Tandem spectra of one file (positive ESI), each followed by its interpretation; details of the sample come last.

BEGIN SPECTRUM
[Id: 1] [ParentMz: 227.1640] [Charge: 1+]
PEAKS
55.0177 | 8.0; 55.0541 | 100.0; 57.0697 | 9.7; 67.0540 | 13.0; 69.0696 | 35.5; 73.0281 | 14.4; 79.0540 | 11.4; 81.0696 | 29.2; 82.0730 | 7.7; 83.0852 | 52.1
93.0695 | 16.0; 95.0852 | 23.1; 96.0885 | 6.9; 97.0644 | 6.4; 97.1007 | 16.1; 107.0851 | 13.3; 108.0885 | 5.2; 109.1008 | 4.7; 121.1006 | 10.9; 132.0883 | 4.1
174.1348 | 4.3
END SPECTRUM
Ion formula C13H23O3+; adduct and structure open. RT = 17.8 min.
Peaks: 55.0177: C3H3O+ | 55.0541: C4H7+ | 57.0697: C4H9+ | 67.0540: C5H7+ | 69.0696: C5H9+ | 73.0281: C3H5O2+ | 79.0540: C6H7+ | 81.0696: C6H9+ | 83.0852: C6H11+ | 93.0695: C7H9+ | 95.0852: C7H11+ | 97.0644: C6H9O+ | 97.1007: C7H13+ | 107.0851: C8H11+ | 109.1008: C8H13+ | 121.1006: C9H13+

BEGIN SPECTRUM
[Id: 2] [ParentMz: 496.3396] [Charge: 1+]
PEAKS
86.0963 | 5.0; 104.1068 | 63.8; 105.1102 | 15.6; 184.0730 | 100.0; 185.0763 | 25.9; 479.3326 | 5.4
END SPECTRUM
lysophosphatidylcholine; LPC 16:0; C24H50NO7P; [M+H]+. RT = 17.8 min.
Peaks: 86.0963: C5H12N+ | 104.1068: C5H14NO+ | 184.0730: C5H15NO4P+

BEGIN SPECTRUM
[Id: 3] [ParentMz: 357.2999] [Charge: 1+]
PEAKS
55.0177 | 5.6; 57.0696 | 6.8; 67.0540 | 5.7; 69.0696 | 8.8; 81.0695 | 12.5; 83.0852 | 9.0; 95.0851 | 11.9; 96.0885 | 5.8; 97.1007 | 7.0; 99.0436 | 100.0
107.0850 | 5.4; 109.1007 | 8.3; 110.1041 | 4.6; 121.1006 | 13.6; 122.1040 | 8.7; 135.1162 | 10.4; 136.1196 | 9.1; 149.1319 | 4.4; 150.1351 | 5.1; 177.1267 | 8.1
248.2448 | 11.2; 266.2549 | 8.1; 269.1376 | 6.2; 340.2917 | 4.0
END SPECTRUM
Ion C21H41O4+, likely [M+H]+ of C21H40O4; structure open. RT = 17.8 min.
Peaks: 55.0177: C3H3O+ | 57.0696: C4H9+ | 67.0540: C5H7+ | 69.0696: C5H9+ | 81.0695: C6H9+ | 83.0852: C6H11+ | 95.0851: C7H11+ | 97.1007: C7H13+ | 99.0436: C5H7O2+ | 107.0850: C8H11+ | 109.1007: C8H13+ | 121.1006: C9H13+ | 135.1162: C10H15+ | 149.1319: C11H17+ | 177.1267: C12H17O+

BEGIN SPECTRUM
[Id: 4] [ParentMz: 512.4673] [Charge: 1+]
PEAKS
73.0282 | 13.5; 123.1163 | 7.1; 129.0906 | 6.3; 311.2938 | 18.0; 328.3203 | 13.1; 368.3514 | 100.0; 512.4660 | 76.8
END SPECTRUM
Ion formula C31H62NO4+; adduct and structure open. Class: Fatty Acyls. RT = 17.8 min.
Peaks: 73.0282: C3H5O2+ | 123.1163: C9H15+ | 129.0906: C7H13O2+ | 311.2938: C20H39O2+ | 328.3203: C20H42NO2+ | 368.3514: C23H46NO2+ | 512.4660: C31H62NO4+ (precursor)

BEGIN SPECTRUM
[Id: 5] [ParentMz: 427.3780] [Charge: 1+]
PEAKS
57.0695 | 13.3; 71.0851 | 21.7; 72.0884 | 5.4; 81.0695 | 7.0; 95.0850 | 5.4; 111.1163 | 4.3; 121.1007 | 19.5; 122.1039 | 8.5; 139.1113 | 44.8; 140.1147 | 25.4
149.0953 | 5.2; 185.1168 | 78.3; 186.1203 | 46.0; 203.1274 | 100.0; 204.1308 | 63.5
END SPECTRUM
Ion C26H51O4+, likely [M+H]+ of C26H50O4; structure open. Class: Fatty Acyls. RT = 17.8 min.
Possible structures for C26H50O4 [M+H]+ (probability): bis (2ethylhexyl) sebacate, CCCCC(CC)COC(=O)CCCCCCCCC(=O)OCC(CC)CCCC 0.10 | Dioctyl sebacate, CCCCCCCCOC(=O)CCCCCCCCC(=O)OCCCCCCCC 0.10 | bis(6-methylheptyl) decanedioate, CC(C)CCCCCOC(=O)CCCCCCCCC(=O)OCCCCCC(C)C 0.03 | other 0.77
Peaks: 57.0695: C4H9+ | 71.0851: C5H11+ | 81.0695: C6H9+ | 95.0850: C7H11+ | 111.1163: C8H15+ | 121.1007: C9H13+ | 139.1113: C9H15O+ | 149.0953: C10H13O+ | 185.1168: C10H17O3+ | 203.1274: C10H19O4+

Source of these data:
Source: Homo sapiens
MS platform: Orbitrap Eclipse
Material: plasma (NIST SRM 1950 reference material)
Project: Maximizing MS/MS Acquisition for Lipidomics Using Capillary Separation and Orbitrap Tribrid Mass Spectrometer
